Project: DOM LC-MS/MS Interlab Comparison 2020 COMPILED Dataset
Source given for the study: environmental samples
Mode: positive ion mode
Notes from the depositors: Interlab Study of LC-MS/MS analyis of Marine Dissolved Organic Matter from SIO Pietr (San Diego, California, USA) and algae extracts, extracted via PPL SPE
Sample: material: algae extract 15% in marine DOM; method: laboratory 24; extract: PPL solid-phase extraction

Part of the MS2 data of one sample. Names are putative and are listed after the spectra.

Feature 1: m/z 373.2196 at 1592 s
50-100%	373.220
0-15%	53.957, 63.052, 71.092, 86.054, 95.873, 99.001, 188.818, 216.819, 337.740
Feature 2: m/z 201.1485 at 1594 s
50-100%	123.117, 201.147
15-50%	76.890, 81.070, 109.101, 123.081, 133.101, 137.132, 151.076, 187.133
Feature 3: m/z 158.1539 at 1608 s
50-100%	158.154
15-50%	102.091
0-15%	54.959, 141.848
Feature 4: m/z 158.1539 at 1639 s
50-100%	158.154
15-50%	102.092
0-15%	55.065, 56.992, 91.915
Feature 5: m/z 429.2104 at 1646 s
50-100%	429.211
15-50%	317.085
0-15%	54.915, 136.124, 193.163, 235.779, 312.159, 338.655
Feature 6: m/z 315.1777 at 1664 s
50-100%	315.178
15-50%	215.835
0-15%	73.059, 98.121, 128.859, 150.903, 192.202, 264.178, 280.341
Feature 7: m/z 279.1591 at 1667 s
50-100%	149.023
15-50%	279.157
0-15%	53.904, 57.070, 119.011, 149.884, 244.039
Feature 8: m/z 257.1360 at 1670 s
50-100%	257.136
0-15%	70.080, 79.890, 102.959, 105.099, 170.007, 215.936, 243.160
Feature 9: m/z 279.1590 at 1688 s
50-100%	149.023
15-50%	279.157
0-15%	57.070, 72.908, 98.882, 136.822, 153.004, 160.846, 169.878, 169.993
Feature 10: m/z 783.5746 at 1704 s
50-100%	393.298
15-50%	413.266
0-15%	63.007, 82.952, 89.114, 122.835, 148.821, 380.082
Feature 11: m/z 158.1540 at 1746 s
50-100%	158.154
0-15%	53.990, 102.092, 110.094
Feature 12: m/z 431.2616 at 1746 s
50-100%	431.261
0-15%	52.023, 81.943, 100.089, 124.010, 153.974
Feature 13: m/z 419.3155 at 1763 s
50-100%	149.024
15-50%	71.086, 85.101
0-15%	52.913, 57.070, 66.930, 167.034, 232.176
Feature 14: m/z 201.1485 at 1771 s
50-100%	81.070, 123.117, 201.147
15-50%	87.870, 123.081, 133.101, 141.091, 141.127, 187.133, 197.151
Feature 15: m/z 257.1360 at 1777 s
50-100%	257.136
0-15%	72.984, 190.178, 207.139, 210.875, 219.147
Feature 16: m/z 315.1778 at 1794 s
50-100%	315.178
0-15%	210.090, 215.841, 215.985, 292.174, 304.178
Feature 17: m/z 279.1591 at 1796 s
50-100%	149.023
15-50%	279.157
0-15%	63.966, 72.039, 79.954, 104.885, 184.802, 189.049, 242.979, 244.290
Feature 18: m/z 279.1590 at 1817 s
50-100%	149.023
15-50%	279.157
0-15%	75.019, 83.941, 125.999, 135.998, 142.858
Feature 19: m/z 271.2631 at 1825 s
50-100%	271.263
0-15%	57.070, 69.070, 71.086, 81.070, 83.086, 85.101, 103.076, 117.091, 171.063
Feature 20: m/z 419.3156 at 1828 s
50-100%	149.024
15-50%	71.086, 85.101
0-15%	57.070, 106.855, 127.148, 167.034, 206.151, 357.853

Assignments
1 (373.2196): No confident match or formula.
2 (201.1485): Likely formula C11H20O3 ([M+H]+, ion C11H21O3+).
Peak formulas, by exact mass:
81.070 = C6H9+ (C5H12O3 lost)
109.101 = C8H13+ (C3H8O3 lost)
123.081 = C8H11O+ (C3H10O2 lost)
123.117 = C9H15+ (C2H6O3 lost)
133.101 = C10H13+ (CH8O3 lost)
137.132 = C10H17+ (CH2O2 + H2O lost)
187.133 = C10H19O3+ (CH2 lost)
201.147 = C11H21O3+ precursor
3 (158.1539): Likely formula C9H19NO ([M+H]+, ion C9H20NO+).
Peak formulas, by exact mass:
102.091 = C5H12NO+ (C4H8 lost)
158.154 = C9H20NO+ precursor
4 (158.1539): Likely formula C9H19NO ([M+H]+, ion C9H20NO+).
Peak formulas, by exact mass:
102.092 = C5H12NO+ (C4H8 lost)
158.154 = C9H20NO+ precursor
5 (429.2104): No confident match or formula.
6 (315.1777): Unknown.
7 (279.1591): Likely formula C16H22O4 ([M+H]+, ion C16H23O4+). Class: Benzene and substituted derivatives.
Chance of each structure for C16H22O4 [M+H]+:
Dibutyl phthalate, CCCCOC(=O)c1ccccc1C(=O)OCCCC 30%
Diisobutyl phthalate, CC(C)COC(=O)c1ccccc1C(=O)OCC(C)C 17%
MEHP, CCCCC(CC)COC(=O)c1ccccc1C(=O)O 4%
Octyl hydrogen phthalate, CCCCCCCCOC(=O)c1ccccc1C(=O)O 3%
something else 46%
Peak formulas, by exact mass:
57.070 = C4H9+
149.023 = C8H5O3+ (C8H18O lost)
279.157 = C16H23O4+ precursor
8 (257.1360): No confident match or formula.
9 (279.1590): Likely formula C16H22O4 ([M+H]+, ion C16H23O4+). Class: Benzene and substituted derivatives.
Chance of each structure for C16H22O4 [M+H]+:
Dibutyl phthalate, CCCCOC(=O)c1ccccc1C(=O)OCCCC 30%
Diisobutyl phthalate, CC(C)COC(=O)c1ccccc1C(=O)OCC(C)C 14%
Octyl hydrogen phthalate, CCCCCCCCOC(=O)c1ccccc1C(=O)O 3%
something else 53%
Peak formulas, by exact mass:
57.070 = C4H9+
149.023 = C8H5O3+ (C8H18O lost)
279.157 = C16H23O4+ precursor
10 (783.5746): No annotation.
11 (158.1540): Likely formula C9H19NO ([M+H]+, ion C9H20NO+).
Peak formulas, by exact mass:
102.092 = C5H12NO+ (C4H8 lost)
158.154 = C9H20NO+ precursor
12 (431.2616): No annotation.
13 (419.3155): The ion is best explained as C26H43O4+.
Peak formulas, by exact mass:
57.070 = C4H9+
71.086 = C5H11+
85.101 = C6H13+
149.024 = C8H5O3+
167.034 = C8H7O4+
14 (201.1485): Likely formula C11H20O3 ([M+H]+, ion C11H21O3+).
Peak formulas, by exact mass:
81.070 = C6H9+ (C5H12O3 lost)
123.081 = C8H11O+ (C3H10O2 lost)
123.117 = C9H15+ (C2H6O3 lost)
133.101 = C10H13+ (CH8O3 lost)
141.091 = C8H13O2+ (C3H8O lost)
141.127 = C9H17O+ (C2H4O2 lost)
187.133 = C10H19O3+ (CH2 lost)
201.147 = C11H21O3+ precursor
15 (257.1360): No annotation.
16 (315.1778): Not annotated.
17 (279.1591): Likely formula C16H22O4 ([M+H]+, ion C16H23O4+). Class: Benzene and substituted derivatives.
Chance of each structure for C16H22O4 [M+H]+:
Octyl hydrogen phthalate, CCCCCCCCOC(=O)c1ccccc1C(=O)O 14%
Dibutyl phthalate, CCCCOC(=O)c1ccccc1C(=O)OCCCC 5%
Diisobutyl phthalate, CC(C)COC(=O)c1ccccc1C(=O)OCC(C)C 5%
something else 76%
Peak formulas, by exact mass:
149.023 = C8H5O3+ (C8H18O lost)
279.157 = C16H23O4+ precursor
18 (279.1590): Likely formula C16H22O4 ([M+H]+, ion C16H23O4+).
Chance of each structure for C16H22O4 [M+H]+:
Dibutyl phthalate, CCCCOC(=O)c1ccccc1C(=O)OCCCC 15%
Octyl hydrogen phthalate, CCCCCCCCOC(=O)c1ccccc1C(=O)O 6%
Diisobutyl phthalate, CC(C)COC(=O)c1ccccc1C(=O)OCC(C)C 5%
something else 74%
Peak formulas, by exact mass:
149.023 = C8H5O3+ (C8H18O lost)
279.157 = C16H23O4+ precursor
19 (271.2631): Likely formula C17H34O2 ([M+H]+, ion C17H35O2+). Class: Fatty Acyls.
Chance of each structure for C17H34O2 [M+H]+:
Methyl hexadecanoate, CCCCCCCCCCCCCCCC(=O)OC 36%
something else 64%
Peak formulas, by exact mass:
57.070 = C4H9+
69.070 = C5H9+
71.086 = C5H11+
81.070 = C6H9+ (C11H26O2 lost)
83.086 = C6H11+ (C11H24O2 lost)
85.101 = C6H13+ (C11H22O2 lost)
103.076 = C5H11O2+ (C12H24 lost)
117.091 = C6H13O2+ (C11H22 lost)
271.263 = C17H35O2+ precursor
20 (419.3156): Level 4: C26H43O4+.
Peak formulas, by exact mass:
57.070 = C4H9+
71.086 = C5H11+
85.101 = C6H13+
127.148 = C9H19+
149.024 = C8H5O3+
167.034 = C8H7O4+
